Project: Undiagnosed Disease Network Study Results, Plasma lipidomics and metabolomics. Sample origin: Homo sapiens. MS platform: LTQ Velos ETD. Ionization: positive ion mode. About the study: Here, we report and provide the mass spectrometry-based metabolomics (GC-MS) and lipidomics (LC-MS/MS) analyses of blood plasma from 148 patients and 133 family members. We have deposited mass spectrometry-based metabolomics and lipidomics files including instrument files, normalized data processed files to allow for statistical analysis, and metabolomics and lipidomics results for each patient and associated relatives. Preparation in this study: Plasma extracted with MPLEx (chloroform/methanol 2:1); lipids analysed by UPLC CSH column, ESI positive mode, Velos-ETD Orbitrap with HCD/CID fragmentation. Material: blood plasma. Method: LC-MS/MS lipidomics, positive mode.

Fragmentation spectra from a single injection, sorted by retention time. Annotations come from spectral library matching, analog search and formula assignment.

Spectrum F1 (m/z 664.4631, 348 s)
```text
• 121.0647[20%] (C8H9O+)
• 131.0703[7%] (C6H11O3+)
• 133.0859[100%] (C6H13O3+)
• 147.0805[13%] (C10H11O+)
• 149.0960[6%] (C10H13O+)
• 165.0910[26%] (C10H13O2+)
• 175.0966[5%] (C8H15O4+)
• 177.1121[24%] (C8H17O4+)
• 191.1066[6%] (C12H15O2+)
• 209.1172[11%] (C12H17O3+)
• 233.1899[53%] (C16H25O+)
• 259.2055[8%] (C18H27O+)
• 277.2162[90%] (C18H29O2+)
• 321.2431[8%] (C20H33O3+)
```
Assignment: Likely formula C34H62O11 ([M+NH4]+, ion C34H66NO11+). Class: Benzene and substituted derivatives.
Possible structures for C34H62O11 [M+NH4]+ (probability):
  Oxtoxynol-10, CC(C)(C)CC(C)(C)c1ccc(OCCOCCOCCOCCOCCOCCOCCOCCOCCOCCO)cc1 (47%)
  CCCCCCCCc1ccc(OCCOCCOCCOCCOCCOCCOCCOCCOCCOCCO)cc1 (9%)
  CCCCCC(C)(C)c1ccc(OCCOCCOCCOCCOCCOCCOCCOCCOCCOCCO)cc1 (3%)
  other (41%)

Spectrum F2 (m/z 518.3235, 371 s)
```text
• 104.1069[44%] (C5H14NO+)
• 184.0734[100%] (C5H15NO4P+)
• 258.1101[3%]
• 335.2589[2%]
• 500.3138[10%] (C26H47NO6P+ (H2O lost))
• 518.3242[19%] (C26H49NO7P+ (precursor))
```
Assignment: LPC 18:3, C26H48NO7P, [M+H]+; lysophosphatidylcholine by its class-specific fragments. The chain is known only by its carbons and double bonds.

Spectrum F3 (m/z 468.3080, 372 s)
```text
• 104.1069[48%] (C5H14NO+)
• 184.0734[100%] (C5H15NO4P+)
• 258.1104[3%]
• 285.2426[4%] (C17H33O3+)
• 450.2983[12%] (C22H45NO6P+ (H2O lost))
• 468.3088[27%] (C22H47NO7P+ (precursor))
```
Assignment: lysophosphatidylcholine; LPC 14:0; C22H46NO7P; [M+H]+.

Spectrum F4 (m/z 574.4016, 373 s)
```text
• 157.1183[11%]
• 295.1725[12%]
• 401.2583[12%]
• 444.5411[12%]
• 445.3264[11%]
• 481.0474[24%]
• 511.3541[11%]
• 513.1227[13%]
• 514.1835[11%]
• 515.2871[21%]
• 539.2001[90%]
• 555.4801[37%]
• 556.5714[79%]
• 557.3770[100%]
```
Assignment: No annotation.

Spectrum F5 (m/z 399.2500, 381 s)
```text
• 98.9839[5%] (H4O4P+)
• 101.0959[12%] (C6H13O+)
• 124.9998[4%] (C2H6O4P+)
• 143.0104[16%] (C2H8O5P+)
• 199.0730[100%] (C6H16O5P+)
• 243.0993[5%] (C8H20O6P+)
• 299.1620[31%] (C12H28O6P+)
• 339.2531[8%]
• 340.2557[2%]
• 399.2444[2%]
```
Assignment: Level 2: Tri(butoxyethyl)phosphate | C18H39O7P | [M+H]+ | CCCCOCCOP(=O)(OCCOCCCC)OCCOCCCC. Compound class: Organic phosphoric acids and derivatives.

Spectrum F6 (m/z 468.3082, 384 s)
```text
• 104.1068[47%] (C5H14NO+)
• 184.0734[100%] (C5H15NO4P+)
• 258.1102[3%]
• 285.2423[4%] (C17H33O3+)
• 450.2980[12%] (C22H45NO6P+ (H2O lost))
• 468.3086[25%] (C22H47NO7P+ (precursor))
```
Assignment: Level 3: LPC 14:0 | C22H46NO7P | [M+H]+.

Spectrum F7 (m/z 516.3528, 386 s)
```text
• 104.1068[7%]
• 117.0546[100%] (C5H9O3+)
• 121.0647[9%] (C8H9O+)
• 146.9818[6%]
• 147.0805[4%]
• 161.0809[13%] (C7H13O4+)
• 165.0911[18%] (C10H13O2+)
• 209.1172[7%] (C12H17O3+)
• 233.1900[16%] (C16H25O+)
• 277.2163[30%] (C18H29O2+)
• 311.2583[4%]
• 387.2016[6%] (C19H31O8+)
• 457.2329[21%]
• 516.3521[6%] (C27H50NO8+ (precursor))
```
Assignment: Likely formula C27H46O8 ([M+NH4]+, ion C27H50NO8+). Class: Benzene and substituted derivatives.
Possible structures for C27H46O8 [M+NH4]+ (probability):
  COC(=O)COCCOCCOCCOCCOCCOc1ccc(C(C)(C)CC(C)(C)C)cc1 (in silico) (15%)
  CCCCCCCCc1ccc(OCCOCCOCCOCCOCCOCCC(=O)O)cc1 (4%)
  CC(C)(C)CC(C)(C)c1ccc(OCCOCCOCCOCCOCCOCCC(=O)O)cc1 (in silico) (4%)
  other (77%)

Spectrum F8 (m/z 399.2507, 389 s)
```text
• 98.9840[9%] (H4O4P+)
• 101.0959[15%] (C6H13O+)
• 124.9999[5%] (C2H6O4P+)
• 143.0104[21%] (C2H8O5P+)
• 199.0730[100%] (C6H16O5P+)
• 243.0993[4%] (C8H20O6P+)
• 299.1619[21%] (C12H28O6P+)
```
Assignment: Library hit: Tri(butoxyethyl)phosphate; C18H39O7P; [M+H]+; CCCCOCCOP(=O)(OCCOCCCC)OCCOCCCC. Class: Organic acids and derivatives > Organic phosphoric acids and derivatives.

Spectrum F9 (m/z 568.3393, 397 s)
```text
• 104.1068[48%] (C5H14NO+)
• 124.9999[2%]
• 184.0734[100%] (C5H15NO4P+)
• 258.1102[2%]
• 550.3298[8%] (C30H49NO6P+ (H2O lost))
• 568.3398[13%] (C30H51NO7P+ (precursor))
```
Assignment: Fragments are those of a lysophosphatidylcholine. Mass fits LPC 22:6, C30H50NO7P, as [M+H]+. The chain is known only by its carbons and double bonds.

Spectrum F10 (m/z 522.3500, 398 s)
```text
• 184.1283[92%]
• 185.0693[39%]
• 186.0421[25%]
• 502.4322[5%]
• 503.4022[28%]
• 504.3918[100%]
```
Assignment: No annotation.

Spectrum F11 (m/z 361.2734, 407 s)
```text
• 117.1565[10%]
• 119.1055[13%]
• 129.0796[12%]
• 131.0596[15%]
• 147.1259[11%]
• 157.1701[14%]
• 171.1908[15%]
• 199.1628[11%]
• 201.2211[11%] (C13H29O+)
• 203.2013[69%] (C12H27O2+)
• 259.1713[13%]
• 269.2113[100%] (C16H29O3+ (C7H8 lost))
• 287.2527[21%]
• 343.2992[16%]
```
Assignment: Ion formula C23H37O3+; adduct and structure open.
Possible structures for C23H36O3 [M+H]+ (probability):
  Drostanolone propionate, CCC(=O)OC1CCC2C3CCC4CC(=O)C(C)CC4(C)C3CCC12C (27%)
  other (73%)

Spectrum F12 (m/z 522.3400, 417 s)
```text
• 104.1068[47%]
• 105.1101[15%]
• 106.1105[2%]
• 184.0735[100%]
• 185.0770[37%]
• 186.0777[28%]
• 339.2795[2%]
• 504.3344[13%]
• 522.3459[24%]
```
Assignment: Unknown.

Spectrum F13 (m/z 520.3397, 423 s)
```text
• 104.1069[46%] (C5H14NO+)
• 184.0735[100%] (C5H15NO4P+)
• 258.1107[3%]
• 337.2742[3%]
• 502.3297[11%] (C26H49NO6P+ (H2O lost))
• 520.3405[23%] (C26H51NO7P+ (precursor))
```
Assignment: [M+H]+ of LPC 18:2, C26H50NO7P (rule-based lipid annotation).

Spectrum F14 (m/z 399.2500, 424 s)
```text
• 98.9840[5%] (H4O4P+)
• 101.0959[11%] (C6H13O+)
• 124.9998[4%] (C2H6O4P+)
• 143.0105[15%] (C2H8O5P+)
• 199.0731[100%] (C6H16O5P+)
• 243.0993[4%] (C8H20O6P+)
• 296.2949[3%]
• 299.1620[30%] (C12H28O6P+)
```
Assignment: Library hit: Tri(butoxyethyl)phosphate; C18H39O7P; [M+H]+; CCCCOCCOP(=O)(OCCOCCCC)OCCOCCCC. (Organic acids and derivatives / Organic phosphoric acids and derivatives)

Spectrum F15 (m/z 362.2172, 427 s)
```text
• 95.0855[19%] (C7H11+)
• 97.0645[78%] (C6H9O+)
• 99.0439[100%] (C5H7O2+)
• 101.0594[52%] (C5H9O2+)
• 109.1005[25%] (C8H13+)
• 111.0802[27%] (C7H11O+)
• 113.0596[59%] (C6H9O2+)
• 115.0752[44%] (C6H11O2+)
• 121.1010[24%] (C9H13+)
• 123.0803[29%] (C8H11O+)
• 132.1382[82%]
• 157.0856[27%] (C8H13O3+)
• 184.0736[28%] (C9H12O4+•)
• 243.1597[27%] (C13H23O4+)
```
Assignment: Ion formula C17H32NO7+; adduct and structure open.

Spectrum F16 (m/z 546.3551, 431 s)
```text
• 104.1069[30%] (C5H14NO+)
• 184.0735[100%] (C5H15NO4P+)
• 528.3458[8%] (C28H51NO6P+ (H2O lost))
• 546.3564[14%] (C28H53NO7P+ (precursor))
```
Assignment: Lipid: LPC 20:3 (C28H52NO7P, [M+H]+). Double-bond position and branching are not determined.

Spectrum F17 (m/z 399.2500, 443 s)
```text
• 98.9840[6%] (H4O4P+)
• 101.0959[11%] (C6H13O+)
• 125.0000[4%] (C2H6O4P+)
• 143.0105[15%] (C2H8O5P+)
• 199.0731[100%] (C6H16O5P+)
• 243.0995[4%] (C8H20O6P+)
• 296.2950[5%]
• 299.1621[30%] (C12H28O6P+)
```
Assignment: Neutral formula C18H39O7P ([M+H]+); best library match Tri(butoxyethyl)phosphate, SMILES CCCCOCCOP(=O)(OCCOCCCC)OCCOCCCC. Belongs to Organic acids and derivatives > Organic phosphoric acids and derivatives.

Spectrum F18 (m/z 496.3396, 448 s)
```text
• 104.1069[46%] (C5H14NO+)
• 184.0734[100%] (C5H15NO4P+)
• 258.1103[3%]
• 313.2742[4%]
• 478.3299[12%] (C24H49NO6P+ (H2O lost))
• 496.3406[29%] (C24H51NO7P+ (precursor))
```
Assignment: Lipid: LPC 16:0 (C24H50NO7P, [M+H]+).

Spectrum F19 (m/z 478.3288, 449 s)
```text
• 125.0001[3%] (C2H6O4P+)
• 163.0159[6%] (C5H8O4P+)
• 166.0632[1%]
• 181.0265[3%] (C5H10O5P+)
• 184.0739[2%] (C5H15NO4P+)
• 239.2378[1%] (C16H31O+)
• 283.2640[1%] (C18H35O2+)
• 419.2571[20%] (C21H40O6P+ (C3H9N lost))
• 420.2605[5%]
• 478.3301[100%] (C24H49NO6P+ (precursor))
```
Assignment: Ion formula C24H49NO6P+; adduct and structure open. Class: Glycerophospholipids.

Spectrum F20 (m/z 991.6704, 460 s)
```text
• 104.1068[52%] (C5H14NO+)
• 184.0734[88%] (C5H15NO4P+)
• 258.1102[3%]
• 313.2741[2%]
• 478.3298[18%]
• 496.3403[100%]
```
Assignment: Ion formula C48H101N2O14P2+; adduct and structure open. Class: Glycerophospholipids.

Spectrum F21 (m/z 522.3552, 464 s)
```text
• 104.1068[45%] (C5H14NO+)
• 184.0734[100%] (C5H15NO4P+)
• 258.1104[3%]
• 339.2894[4%]
• 504.3452[12%] (C26H51NO6P+ (H2O lost))
• 522.3560[26%] (C26H53NO7P+ (precursor))
```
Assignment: [M+H]+ of LPC 18:1, C26H52NO7P (rule-based lipid annotation).

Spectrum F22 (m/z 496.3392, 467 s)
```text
• 104.1068[45%] (C5H14NO+)
• 184.0733[100%] (C5H15NO4P+)
• 258.1102[3%]
• 313.2737[4%] (C19H37O3+)
• 478.3295[8%] (C24H49NO6P+ (H2O lost))
• 496.3401[14%] (C24H51NO7P+ (precursor))
```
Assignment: LPC 16:0, C24H50NO7P, [M+H]+; lysophosphatidylcholine by its class-specific fragments.

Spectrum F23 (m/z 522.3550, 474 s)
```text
• 104.1068[46%] (C5H14NO+)
• 184.0733[100%] (C5H15NO4P+)
• 258.1103[3%]
• 339.2893[4%]
• 504.3450[12%] (C26H51NO6P+ (H2O lost))
• 522.3558[25%] (C26H53NO7P+ (precursor))
```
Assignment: lysophosphatidylcholine; LPC 18:1; C26H52NO7P; [M+H]+.

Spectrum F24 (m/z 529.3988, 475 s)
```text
• 104.1068[47%] (C5H14NO+)
• 184.0734[100%] (C9H12O4+•)
• 258.1105[2%]
• 346.3336[3%]
• 511.3886[10%] (C32H51N2O3+ (H2O lost))
• 529.3990[18%] (C32H53N2O4+ (precursor))
```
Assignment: The ion is best explained as C32H53N2O4+.

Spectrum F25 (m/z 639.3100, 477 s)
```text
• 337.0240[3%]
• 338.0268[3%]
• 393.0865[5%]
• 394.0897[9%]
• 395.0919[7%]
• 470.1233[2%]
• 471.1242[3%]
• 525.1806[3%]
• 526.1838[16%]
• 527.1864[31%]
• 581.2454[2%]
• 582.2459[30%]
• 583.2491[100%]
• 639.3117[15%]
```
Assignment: Not annotated.

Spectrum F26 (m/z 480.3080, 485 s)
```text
• 104.1068[38%] (C5H14NO+)
• 124.9997[4%]
• 155.0104[4%] (C3H8O5P+)
• 181.0259[11%] (C5H10O5P+)
• 184.0734[15%] (C5H15NO4P+)
• 240.0995[17%] (C8H19NO5P+)
• 265.2524[3%]
• 308.2951[8%] (C20H38NO+)
• 339.2892[100%] (C21H39O3+)
```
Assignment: Ion formula C23H47NO7P+; adduct and structure open. Class: Glycerophospholipids.

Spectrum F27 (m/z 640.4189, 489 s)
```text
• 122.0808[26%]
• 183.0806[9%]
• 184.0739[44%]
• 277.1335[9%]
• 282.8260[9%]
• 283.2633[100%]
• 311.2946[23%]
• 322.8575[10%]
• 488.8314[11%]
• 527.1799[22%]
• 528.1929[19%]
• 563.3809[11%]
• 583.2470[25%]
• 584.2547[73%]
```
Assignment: Not annotated.

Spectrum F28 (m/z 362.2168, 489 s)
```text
• 91.0538[21%] (C7H7+)
• 97.0646[74%] (C6H9O+)
• 99.0438[100%] (C5H7O2+)
• 101.0597[71%] (C5H9O2+)
• 111.0804[31%] (C7H11O+)
• 113.0597[66%] (C6H9O2+)
• 115.0753[47%] (C6H11O2+)
• 119.0852[20%] (C9H11+)
• 121.1014[17%] (C9H13+)
• 123.0803[49%] (C8H11O+)
• 132.1385[63%]
• 157.0855[32%] (C8H13O3+)
• 243.1580[32%] (C13H23O4+)
• 269.3039[27%]
```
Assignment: Ion formula C17H32NO7+; adduct and structure open.

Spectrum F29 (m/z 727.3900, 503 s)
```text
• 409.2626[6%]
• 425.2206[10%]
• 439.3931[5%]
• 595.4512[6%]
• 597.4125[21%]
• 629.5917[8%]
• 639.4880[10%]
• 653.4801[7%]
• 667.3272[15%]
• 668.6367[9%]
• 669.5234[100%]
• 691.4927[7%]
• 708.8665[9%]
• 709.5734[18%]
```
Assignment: Unknown.

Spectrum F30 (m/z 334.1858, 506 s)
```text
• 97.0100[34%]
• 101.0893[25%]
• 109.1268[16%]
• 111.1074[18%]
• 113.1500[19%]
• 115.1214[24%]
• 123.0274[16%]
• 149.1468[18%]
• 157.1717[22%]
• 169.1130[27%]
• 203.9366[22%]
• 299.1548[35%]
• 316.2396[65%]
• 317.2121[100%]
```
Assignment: Unknown.

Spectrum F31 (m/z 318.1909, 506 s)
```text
• 95.0852[7%] (C7H11+)
• 97.0645[41%] (C6H9O+)
• 99.0438[100%] (C5H7O2+)
• 101.0594[12%] (C5H9O2+)
• 109.0647[5%] (C7H9O+)
• 111.0438[5%] (C6H7O2+)
• 113.0596[9%] (C6H9O2+)
• 115.0752[33%] (C6H11O2+)
• 123.0800[5%] (C8H11O+)
• 125.0598[5%] (C7H9O2+)
• 141.0911[6%] (C8H13O2+)
• 157.0859[42%] (C8H13O3+)
• 169.0864[6%] (C9H13O3+)
• 318.1909[8%] (C15H28NO6+ (precursor))
```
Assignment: Ion formula C15H28NO6+; adduct and structure open.

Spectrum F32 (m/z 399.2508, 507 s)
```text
• 98.9840[9%] (H4O4P+)
• 101.0959[15%] (C6H13O+)
• 111.0440[2%]
• 123.0416[3%]
• 124.9998[5%] (C2H6O4P+)
• 143.0105[21%] (C2H8O5P+)
• 181.0838[2%]
• 199.0731[100%] (C6H16O5P+)
• 243.0993[4%] (C8H20O6P+)
• 267.1205[5%]
• 296.2942[4%]
• 299.1621[21%] (C12H28O6P+)
• 309.2789[4%]
```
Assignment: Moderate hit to Tri(butoxyethyl)phosphate, C(CCC)OCCOP(=O)(OCCOCCCC)OCCOCCCC; C18H39O7P as [M+H]+. The formula is firmer than the structure. Belongs to Organic acids and derivatives / Organic phosphoric acids and derivatives.

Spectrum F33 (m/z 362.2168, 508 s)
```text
• 97.0646[96%] (C6H9O+)
• 99.0438[100%] (C5H7O2+)
• 101.0597[60%] (C5H9O2+)
• 109.1010[29%] (C8H13+)
• 111.0803[27%] (C7H11O+)
• 113.0597[67%] (C6H9O2+)
• 115.0753[36%] (C6H11O2+)
• 119.0853[29%] (C9H11+)
• 123.0801[44%] (C8H11O+)
• 132.1383[63%]
• 157.0855[34%] (C8H13O3+)
• 243.1577[27%]
• 269.3036[46%]
• 303.2183[31%]
```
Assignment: Ion formula C17H32NO7+; adduct and structure open.
